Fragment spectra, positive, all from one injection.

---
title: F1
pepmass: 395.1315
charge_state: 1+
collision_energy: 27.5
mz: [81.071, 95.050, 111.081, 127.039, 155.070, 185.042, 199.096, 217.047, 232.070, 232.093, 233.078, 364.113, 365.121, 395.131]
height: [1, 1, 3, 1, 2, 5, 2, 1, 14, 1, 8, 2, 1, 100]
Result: Level 3: C17H24O9 | [M+Na]+ | Syringin or isomer | COc1cc(C=CCO)cc(OC)c1OC1OC(CO)C(O)C(O)C1O. Class: Organic oxygen compounds / Organooxygen compounds. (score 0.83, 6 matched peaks).
Peak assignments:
185.042: C6H10NaO5+
217.047: C10H10NaO4+
232.070: C11H13NaO4+•
233.078: C11H14NaO4+
364.113: C16H21NaO8+•
365.121: C16H22NaO8+ (CH2O lost)
395.131: C17H24NaO9+ precursor

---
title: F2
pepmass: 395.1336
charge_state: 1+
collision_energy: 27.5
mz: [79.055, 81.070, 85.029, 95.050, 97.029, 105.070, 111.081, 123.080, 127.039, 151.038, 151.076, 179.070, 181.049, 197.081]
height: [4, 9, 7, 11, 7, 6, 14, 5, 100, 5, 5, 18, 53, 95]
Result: Tentative composition C19H23O9+. Confidence 0.83.
Peak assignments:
79.055: C6H7+
81.070: C6H9+
85.029: C4H5O2+
95.050: C6H7O+
97.029: C5H5O2+
105.070: C8H9+
111.081: C7H11O+
123.080: C8H11O+
127.039: C6H7O3+
151.038: C8H7O3+
151.076: C9H11O2+
179.070: C10H11O3+
181.049: C9H9O4+
197.081: C10H13O4+

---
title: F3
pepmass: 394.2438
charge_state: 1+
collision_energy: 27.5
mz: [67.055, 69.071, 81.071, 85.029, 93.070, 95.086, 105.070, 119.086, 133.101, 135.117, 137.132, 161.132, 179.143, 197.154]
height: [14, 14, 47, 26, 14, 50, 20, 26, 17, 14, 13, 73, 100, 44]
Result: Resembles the [M+NH4]+ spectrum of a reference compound (CC(=O)CCC1=C(C)C(OC2OC(CO)C(O)C(O)C2O)C(O)CC1(C)C, m/z 406.2435); the precursor differs by -C. Ion C18H36NO8+, neutral C18H32O8. The scaffold is a hypothesis.
Peak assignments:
67.055: C5H7+
69.071: C5H9+
81.071: C6H9+
85.029: C4H5O2+
93.070: C7H9+
95.086: C7H11+
105.070: C8H9+
119.086: C9H11+
133.101: C10H13+
135.117: C10H15+
137.132: C10H17+
161.132: C12H17+
179.143: C12H19O+
197.154: C12H21O2+

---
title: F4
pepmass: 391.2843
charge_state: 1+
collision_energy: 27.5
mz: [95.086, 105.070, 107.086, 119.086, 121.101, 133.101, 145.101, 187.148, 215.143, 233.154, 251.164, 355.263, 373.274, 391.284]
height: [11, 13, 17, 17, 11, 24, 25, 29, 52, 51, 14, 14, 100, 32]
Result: The ion is C24H39O4+. Confidence 0.99.
Peak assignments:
95.086: C7H11+
105.070: C8H9+
107.086: C8H11+
119.086: C9H11+
121.101: C9H13+
133.101: C10H13+
145.101: C11H13+
187.148: C14H19+
215.143: C15H19O+
233.154: C15H21O2+
251.164: C15H23O3+
355.263: C24H35O2+ (2 H2O lost)
373.274: C24H37O3+ (H2O lost)
391.284: C24H39O4+ precursor

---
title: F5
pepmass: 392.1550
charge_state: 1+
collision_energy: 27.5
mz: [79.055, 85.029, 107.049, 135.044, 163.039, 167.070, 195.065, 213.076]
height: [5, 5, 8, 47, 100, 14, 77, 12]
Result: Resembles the [M+NH4]+ spectrum of Geniposide (COC(=O)C1=COC(OC2OC(CO)C(O)C(O)C2O)C2C(CO)=CCC12, m/z 406.1708); the precursor differs by -CH2. Ion C16H26NO10+, neutral C16H22O10. Likely change: one CH2 fewer (demethylated form or lower homolog). The formula is firmer than the structure.
Peak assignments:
79.055: C6H7+
85.029: C4H5O2+
107.049: C7H7O+
135.044: C8H7O2+
163.039: C9H7O3+
167.070: C9H11O3+
195.065: C10H11O4+
213.076: C10H13O5+
